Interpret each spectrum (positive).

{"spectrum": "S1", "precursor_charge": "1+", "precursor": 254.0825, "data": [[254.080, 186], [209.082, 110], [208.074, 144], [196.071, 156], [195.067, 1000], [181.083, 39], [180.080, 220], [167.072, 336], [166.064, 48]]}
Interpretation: The ion is C15H12NO3+. Eluted at 230 s.
Structure candidates for C15H11NO3 [M+H]+, most likely first: Cridanimod, O=C(O)Cn1c2ccccc2c(=O)c2ccccc21 0.20; something else 0.80
Assigned peaks: 254.080: precursor; 208.074: C14H10NO+ loss of CH2O2; 180.080: C13H10N+ loss of C2H2O3; 166.064: C12H8N+ loss of C3H4O3

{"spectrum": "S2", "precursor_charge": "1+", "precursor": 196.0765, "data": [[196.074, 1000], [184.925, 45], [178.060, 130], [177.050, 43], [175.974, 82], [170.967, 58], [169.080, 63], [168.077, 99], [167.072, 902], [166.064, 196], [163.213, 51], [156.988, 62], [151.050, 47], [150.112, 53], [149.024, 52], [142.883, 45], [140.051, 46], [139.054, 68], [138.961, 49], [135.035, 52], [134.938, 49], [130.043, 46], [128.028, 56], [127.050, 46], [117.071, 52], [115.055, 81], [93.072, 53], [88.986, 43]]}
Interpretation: The ion is C13H10NO+. Eluted at 243 s.
Structure candidates, most likely first: Acridone, O=c1c2ccccc2[nH]c2ccccc12 as [M+H]+ 0.18; N-phenylanthranilic acid, O=C(O)c1ccccc1Nc1ccccc1 as [M+H-H2O]+ 0.11; something else 0.71
Assigned peaks: 196.074: precursor; 166.064: C12H8N+ loss of CH2O; 139.054: C11H7+ loss of C2H3NO; 115.055: C9H7+ loss of C4H3NO

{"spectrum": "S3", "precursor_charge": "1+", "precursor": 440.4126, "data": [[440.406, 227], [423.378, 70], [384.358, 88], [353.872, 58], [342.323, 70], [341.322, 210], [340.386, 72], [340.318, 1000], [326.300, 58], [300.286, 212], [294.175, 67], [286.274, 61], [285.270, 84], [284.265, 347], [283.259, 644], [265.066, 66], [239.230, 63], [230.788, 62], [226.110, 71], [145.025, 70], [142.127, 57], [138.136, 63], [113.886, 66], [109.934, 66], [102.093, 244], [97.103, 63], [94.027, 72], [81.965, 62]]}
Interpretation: C27H54NO3+; most likely C27H53NO3 as [M+H]+. No structure assigned. Class: Fatty Acyls. Eluted at 358 s.
Structure candidates for C27H53NO3 [M+H]+, most likely first: CCCCCCCCCCCCCCCC(=O)OCCN1C(C)(C)CC(O)CC1(C)C (in silico) 0.21; something else 0.79
Assigned peaks: 440.406: precursor; 423.378: C27H51O3+ loss of NH3; 340.318: C21H42NO2+; 300.286: C18H38NO2+; 286.274: C17H36NO2+; 283.259: C18H35O2+; 94.027: C5H4NO+

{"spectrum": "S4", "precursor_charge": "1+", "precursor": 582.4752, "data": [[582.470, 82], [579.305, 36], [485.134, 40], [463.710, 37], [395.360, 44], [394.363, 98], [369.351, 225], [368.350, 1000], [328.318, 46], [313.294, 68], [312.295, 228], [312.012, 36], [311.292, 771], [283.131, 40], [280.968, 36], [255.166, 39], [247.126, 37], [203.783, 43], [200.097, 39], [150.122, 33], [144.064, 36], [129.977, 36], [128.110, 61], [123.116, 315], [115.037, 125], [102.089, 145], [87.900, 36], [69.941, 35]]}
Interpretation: The ion is C34H64NO6+. Eluted at 410 s.
Assigned peaks: 582.470: precursor; 394.363: C25H48NO2+; 368.350: C23H46NO2+; 328.318: C20H42NO2+; 311.292: C20H39O2+; 123.116: C9H15+; 115.037: C5H7O3+; 102.089: C5H12NO+

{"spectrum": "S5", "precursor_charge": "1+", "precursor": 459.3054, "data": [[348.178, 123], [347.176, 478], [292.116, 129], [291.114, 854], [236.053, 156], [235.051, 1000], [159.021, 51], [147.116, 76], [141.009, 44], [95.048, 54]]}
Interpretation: C28H44O3P+; most likely C28H43O3P as [M+H]+. No structure assigned. Class: Benzene and substituted derivatives. Eluted at 488 s.
Structure candidates for C28H43O3P [M+H]+, most likely first: bis(2,4-ditert-butylphenyl) hydrogen phosphite, CC(C)(C)c1ccc(OP(O)Oc2ccc(C(C)(C)C)cc2C(C)(C)C)c(C(C)(C)C)c1 0.49; bis(3,5-ditert-butylphenyl) hydrogen phosphite, CC(C)(C)c1cc(OP(O)Oc2cc(C(C)(C)C)cc(C(C)(C)C)c2)cc(C(C)(C)C)c1 0.03; bis(3,4-ditert-butylphenyl) hydrogen phosphite, CC(C)(C)c1ccc(OP(O)Oc2ccc(C(C)(C)C)c(C(C)(C)C)c2)cc1C(C)(C)C 0.03; something else 0.45
Assigned peaks: 347.176: C20H28O3P+; 291.114: C16H20O3P+; 159.021: C6H8O3P+; 147.116: C11H15+

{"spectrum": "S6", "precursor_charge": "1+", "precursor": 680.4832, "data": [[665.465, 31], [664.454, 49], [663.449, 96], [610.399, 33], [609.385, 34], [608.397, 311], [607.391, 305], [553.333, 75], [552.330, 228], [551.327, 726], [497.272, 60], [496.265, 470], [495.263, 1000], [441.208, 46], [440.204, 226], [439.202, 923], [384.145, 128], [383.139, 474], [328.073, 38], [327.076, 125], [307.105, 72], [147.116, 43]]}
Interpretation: The ion is C42H67NO4P+. Class: Organic phosphoric acids and derivatives. Eluted at 500 s.
Assigned peaks: 664.454: C41H63NO4P+ loss of CH4; 663.449: C42H64O4P+ loss of NH3; 607.391: C38H56O4P+ loss of C4H11N; 551.327: C34H48O4P+; 495.263: C30H40O4P+; 439.202: C26H32O4P+; 383.139: C22H24O4P+; 147.116: C11H15+

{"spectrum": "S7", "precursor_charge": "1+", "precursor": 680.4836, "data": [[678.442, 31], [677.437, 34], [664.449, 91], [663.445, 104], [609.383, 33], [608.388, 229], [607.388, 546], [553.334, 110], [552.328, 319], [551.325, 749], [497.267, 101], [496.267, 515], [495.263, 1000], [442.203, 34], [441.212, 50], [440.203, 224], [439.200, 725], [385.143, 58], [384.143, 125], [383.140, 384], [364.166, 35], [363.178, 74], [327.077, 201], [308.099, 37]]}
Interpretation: The ion is C42H67NO4P+. Class: Organic phosphoric acids and derivatives. Eluted at 503 s.
Assigned peaks: 664.449: C41H63NO4P+ loss of CH4; 663.445: C42H64O4P+ loss of NH3; 608.388: C37H55NO4P+ loss of C5H12; 607.388: C38H56O4P+ loss of C4H11N; 551.325: C34H48O4P+; 495.263: C30H40O4P+; 439.200: C26H32O4P+; 383.140: C22H24O4P+

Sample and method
MS platform: maXis
Study design: A library of known pharmacologically active compounds was pooled by plate row and analysed by LC-MS/MS to build reference spectra for a spectral library. Each run holds a pool of compounds from one library stock plate, with no biological comparison.
Run details: dose: 10 µM; run type: standard; extract: methanol
Title: NIH Pharmacologically Active Library
